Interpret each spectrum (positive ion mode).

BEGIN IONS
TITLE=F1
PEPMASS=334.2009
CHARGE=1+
181.141 5
209.130 5
239.146 5
267.023 4
283.170 5
287.187 17 C18H25NO2+•
315.129 5
316.189 100 C19H26NO3+
317.194 28
334.200 27 precursor
END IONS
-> Ion formula C19H28NO4+; adduct and structure open. Retention 3.2 min.
Ranked candidates for C19H27NO4 [M+H]+: Drotebanol, COc1ccc2c(c1OC)C13CCN(C)C(C2)C1(O)CCC(O)C3: 0.23 | Methiosetin, CC(O)C1C(=O)C(=C(O)C2C(C)C=CC3CCCCC32)C(=O)N1C: 0.04 | other: 0.73

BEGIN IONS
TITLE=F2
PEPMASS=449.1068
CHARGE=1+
205.035 9
265.138 12
273.112 9 C16H17O4+
287.055 100 C15H11O6+
288.052 18
289.056 10 C11H13O9+
342.209 9
349.157 9
358.131 9
370.126 13
END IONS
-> Ion formula C21H21O11+; adduct and structure open. Retention 3.4 min.

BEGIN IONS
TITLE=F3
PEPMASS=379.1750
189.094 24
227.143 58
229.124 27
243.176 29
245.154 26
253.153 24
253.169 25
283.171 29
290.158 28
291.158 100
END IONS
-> Unassigned. Retention 4.0 min.

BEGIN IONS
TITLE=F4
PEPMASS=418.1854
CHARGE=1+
232.063 4
251.143 14 C18H19O+
297.149 100 C19H21O3+
298.151 18
354.170 26 C21H24NO4+
355.174 5
372.181 15 C21H26NO5+
373.184 4
END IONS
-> C22H28NO7+; most likely C22H27NO7 as [M+H]+. No structure assigned. Retention 4.1 min.

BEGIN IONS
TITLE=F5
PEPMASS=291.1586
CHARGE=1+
175.114 13
194.109 17 C15H14+•
199.146 22
211.148 21 C16H19+
212.117 13
217.158 17 C15H21O+
227.142 100 C16H19O+
229.157 11
245.153 39 C16H21O2+
246.157 16
END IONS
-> Ion formula C17H23O4+; adduct and structure open. Retention 4.2 min.

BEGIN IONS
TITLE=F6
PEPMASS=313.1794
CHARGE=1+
187.111 20 C13H15O+
197.097 20 C14H13O+
210.143 18
211.112 100 C15H15O+
212.115 19
225.129 17
229.157 39
247.169 36 C16H23O2+
267.173 40 C19H23O+
269.188 22 C19H25O+
END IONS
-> Ion formula C20H25O3+; adduct and structure open. Retention 4.3 min.

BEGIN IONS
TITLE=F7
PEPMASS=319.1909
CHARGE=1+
187.111 19 C13H15O+
197.132 14 C15H17+
199.111 21 C14H15O+
211.110 13
211.148 15 C16H19+
212.153 18
213.162 50
255.174 100 C18H23O+
256.180 16
273.184 13 C18H25O2+
END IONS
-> Ion formula C19H27O4+; adduct and structure open. Retention 4.3 min.

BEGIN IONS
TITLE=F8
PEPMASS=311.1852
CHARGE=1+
187.148 12 C14H19+
201.163 31 C15H21+
211.149 8
219.172 18
229.159 60 C16H21O+
230.164 7
247.169 100 C16H23O2+
248.174 23
267.174 12
275.162 17
END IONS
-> Ion formula C17H27O5+; adduct and structure open. Another ion of the same compound would help confirm this. Retention 4.3 min.

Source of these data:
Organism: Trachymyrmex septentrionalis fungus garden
Mass spectrometer: maXis
Sample metadata: method: C18 reversed phase, ESI, maXis Q-TOF; material: fungus garden; extract: dichloromethane/methanol
Project: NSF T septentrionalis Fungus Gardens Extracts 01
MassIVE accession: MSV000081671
